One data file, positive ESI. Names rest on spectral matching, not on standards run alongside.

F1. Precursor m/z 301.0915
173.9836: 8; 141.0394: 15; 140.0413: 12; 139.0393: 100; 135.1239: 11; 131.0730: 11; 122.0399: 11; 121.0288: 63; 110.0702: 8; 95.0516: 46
The ion is C13H17O8+. Elutes at 2.1 min.
Peak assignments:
  m/z 121.0288 C7H5O2+ loss of C6H12O6
  m/z 139.0393 C7H7O3+ loss of C6H10O5
  m/z 141.0394 C3H9O6+ loss of C10H8O2

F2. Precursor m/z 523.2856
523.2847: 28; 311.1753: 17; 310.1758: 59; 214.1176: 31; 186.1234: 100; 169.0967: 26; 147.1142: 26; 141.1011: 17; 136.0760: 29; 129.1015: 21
Ion C24H39N6O7+, likely [M+H]+ of C24H38N6O7; structure open. Likely class: Polypeptides. Elutes at 2.2 min.
Structure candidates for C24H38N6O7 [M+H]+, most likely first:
  CC(C)C(NC(=O)C(N)CC(N)=O)C(=O)NC(Cc1ccc(O)cc1)C(=O)NC(CCCCN)C(=O)O (in silico): 0.19
  not listed: 0.81
Peak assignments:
  m/z 136.0760 C8H10NO+
  m/z 169.0967 C8H13N2O2+
  m/z 186.1234 C8H16N3O2+
  m/z 310.1758 C15H24N3O4+
  m/z 311.1753 C19H23N2O2+
  m/z 523.2847 C24H39N6O7+ (precursor)

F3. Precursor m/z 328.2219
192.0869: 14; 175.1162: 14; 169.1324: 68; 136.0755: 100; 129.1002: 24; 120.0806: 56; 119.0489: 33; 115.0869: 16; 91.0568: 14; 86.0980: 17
Ion C16H30N3O4+, likely [M+H]+ of C16H29N3O4; structure open. Elutes at 4.5 min.
Peak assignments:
  m/z 115.0869 C5H11N2O+
  m/z 119.0489 C8H7O+
  m/z 136.0755 C8H10NO+ loss of C8H20N2O3
  m/z 169.1324 C9H17N2O+ loss of C7H13NO3

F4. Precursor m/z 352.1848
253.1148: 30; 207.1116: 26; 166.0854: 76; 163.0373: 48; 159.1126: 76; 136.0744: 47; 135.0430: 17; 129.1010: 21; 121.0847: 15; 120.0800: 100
Ion C17H26N3O5+, likely [M+H]+ of C17H25N3O5; structure open. Elutes at 4.6 min.
Peak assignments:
  m/z 159.1126 C7H15N2O2+ loss of C10H11NO3
  m/z 163.0373 C7H5N3O2+•
  m/z 166.0854 C9H12NO2+ loss of C8H14N2O3
  m/z 207.1116 C11H15N2O2+ loss of C6H11NO3

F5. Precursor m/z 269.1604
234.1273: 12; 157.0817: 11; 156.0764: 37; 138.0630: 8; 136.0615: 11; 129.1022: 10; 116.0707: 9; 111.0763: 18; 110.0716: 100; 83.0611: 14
Ion C12H21N4O3+, likely [M+H]+ of C12H20N4O3; structure open. Likely class: Carboxylic acids and derivatives. Elutes at 3.6 min.
Peak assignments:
  m/z 83.0611 C4H7N2+ loss of C8H14N2O3
  m/z 110.0716 C5H8N3+ loss of C7H13NO3
  m/z 116.0707 C5H10NO2+ loss of C7H11N3O
  m/z 156.0764 C6H10N3O2+ loss of C6H11NO

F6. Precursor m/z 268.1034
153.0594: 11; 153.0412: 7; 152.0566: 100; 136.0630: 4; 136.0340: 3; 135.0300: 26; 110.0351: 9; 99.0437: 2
C10H13N5O4, seen as [M+H]+. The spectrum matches 2'-Deoxyguanosine, Nc1nc(=O)c2ncn(C3CC(O)C(CO)O3)c2[nH]1 (MSI level 2). Elutes at 1.9 min.
Peak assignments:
  m/z 110.0351 C4H4N3O+ loss of C6H10N2O3
  m/z 135.0300 C5H3N4O+ loss of C5H11NO3
  m/z 152.0566 C5H6N5O+ protonated guanine

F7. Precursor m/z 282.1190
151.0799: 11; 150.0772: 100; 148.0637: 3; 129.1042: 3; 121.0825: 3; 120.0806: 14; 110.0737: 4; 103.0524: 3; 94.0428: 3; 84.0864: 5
The ion is C11H16N5O4+. Elutes at 3.4 min.
Peak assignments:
  m/z 150.0772 C6H8N5+ loss of C5H8O4

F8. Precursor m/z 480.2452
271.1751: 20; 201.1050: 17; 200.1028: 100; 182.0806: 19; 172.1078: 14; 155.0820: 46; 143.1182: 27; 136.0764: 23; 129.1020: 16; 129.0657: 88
Ion C22H34N5O7+, likely [M+H]+ of C22H33N5O7; structure open. Likely class: Polypeptides. Elutes at 4.1 min.
Structure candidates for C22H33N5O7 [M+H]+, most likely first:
  CC(N)C(=O)NCC(=O)NC(C)C(=O)NC(C(=O)NC(Cc1ccc(O)cc1)C(=O)O)C(C)C (in silico): 0.13
  CC(NC(=O)C(N)CCC(N)=O)C(=O)NC(C(=O)NC(Cc1ccc(O)cc1)C(=O)O)C(C)C (in silico): 0.04
  not listed: 0.83
Peak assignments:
  m/z 129.0657 C5H9N2O2+
  m/z 136.0764 C8H10NO+
  m/z 143.1182 C7H15N2O+
  m/z 155.0820 C7H11N2O2+
  m/z 172.1078 C7H14N3O2+
  m/z 182.0806 C9H12NO3+
  m/z 200.1028 C8H14N3O3+
  m/z 271.1751 C12H23N4O3+

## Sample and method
Organism: Solanum tuberosum
Acquired on: maXis Impact
Flesh color: Red
Strain: Mountain Rose
Treatment: Baked
Material: potato tuber
Method: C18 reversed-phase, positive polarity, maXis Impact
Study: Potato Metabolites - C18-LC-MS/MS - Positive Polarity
